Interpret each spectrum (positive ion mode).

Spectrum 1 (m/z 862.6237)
520.509/100.0[C34H66NO2+] 264.268/98.6[C18H34N+] 265.271/30.0 521.510/28.9 252.264/21.0 282.278/17.9[C18H36NO+] 502.497/16.8[C34H64NO+] 522.514/15.5 844.617/12.5[C46H86NO12+] 538.516/9.5[C34H68NO3+] 723.493/8.8 503.497/8.4 283.019/8.1 490.503/8.1 504.511/7.6[C34H66NO+] 682.583/7.2 749.503/7.0 145.066/6.9 455.711/6.8 515.541/6.7 539.514/6.6 109.114/6.5 683.561/6.5[C44H75O5+] 488.191/6.4 847.625/6.0 210.881/5.8 254.046/5.8 523.175/5.6
Result: C46H87NO13, [M+H]+: Hex2Cer 18:1;O2/16:0 or an isomer (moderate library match). Compound class: dihexosylceramide. RT 621 s.

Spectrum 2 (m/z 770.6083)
184.074/100.0 768.587/14.5 403.268/11.0 331.735/9.7 229.168/9.4 233.194/9.1 311.874/8.9 133.092/8.8 690.514/8.8 770.605/8.6[precursor] 202.115/8.5 280.163/8.5 375.253/8.5[C23H35O4+] 578.545/8.2 600.496/8.2 709.517/7.9 143.907/7.8 99.123/7.6 185.073/7.5 329.303/7.5[C20H41O3+] 606.556/7.5 135.078/7.2 177.162/7.2 247.111/7.0[C18H15O+] 385.297/7.0 484.287/7.0 631.582/7.0 766.568/7.0
Result: Level 3: PC O-36:3 | C44H84NO7P | [M+H]+. RT 629 s.

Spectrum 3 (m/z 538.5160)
264.266/100.0 282.277/52.5[C18H36NO+] 536.567/30.3 252.267/15.8[C17H34N+] 265.272/14.5 253.267/13.7 284.279/11.0 226.952/10.2 135.004/8.1 490.490/7.7 299.300/7.4 160.033/7.3 109.101/7.1[C8H13+] 110.877/7.1 254.283/7.0[C17H36N+] 151.010/6.6 264.302/6.6 82.945/6.3 123.117/6.3[C9H15+] 273.126/6.2 176.068/6.0 192.920/6.0 247.250/6.0 270.311/6.0 211.213/5.9 221.226/5.9[C16H29+] 472.251/5.9 237.217/5.8
Result: Cer 18:1;O2/16:0, C34H67NO3, [M+H]+; ceramide by its class-specific fragments. RT 778 s.

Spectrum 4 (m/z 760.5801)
184.073/100.0 185.075/11.9 760.580/9.6[precursor] 691.526/7.1[C38H76O8P+] 226.947/5.5 101.073/4.9 701.461/4.6 693.534/4.5 441.238/4.3 120.969/4.1[C2H2O4P+]
Result: Fragments are those of a phosphatidylcholine. Mass fits PC 34:1, C42H82NO8P, as [M+H]+. RT 788 s.

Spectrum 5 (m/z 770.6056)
184.073/100.0 770.599/32.8[precursor] 768.559/26.3 756.556/13.4 226.949/10.2 185.079/9.8 339.291/9.5 120.965/9.2 362.926/8.8 629.563/8.4[C38H78O4P+] 767.576/6.9 164.023/6.8 129.068/6.7 195.000/6.6 180.039/6.5 694.572/6.3[C38H81NO7P+] 104.108/6.1 136.960/5.9 270.986/5.9 516.472/5.8 186.070/5.7 313.994/5.7 710.537/5.7 362.266/5.6 376.127/5.6 64.015/5.5 249.159/5.5 482.354/5.4
Result: Lipid: PC O-36:3 (C44H84NO7P, [M+H]+). RT 797 s.

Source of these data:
Sample origin: Homo sapiens
Acquired on: maXis
Study design: Cross-sectional and some longitudinal sputum samples from adult patients were profiled by untargeted LC-MS/MS to relate sputum metabolome to disease severity and microbiome. Samples were extracted with ethyl acetate/methanol and with ethanol.
Material: sputum
Method: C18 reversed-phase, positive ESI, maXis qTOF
Study: Cross Sectional CF Sputum Samples
Tags: cystic fibrosis, sputum
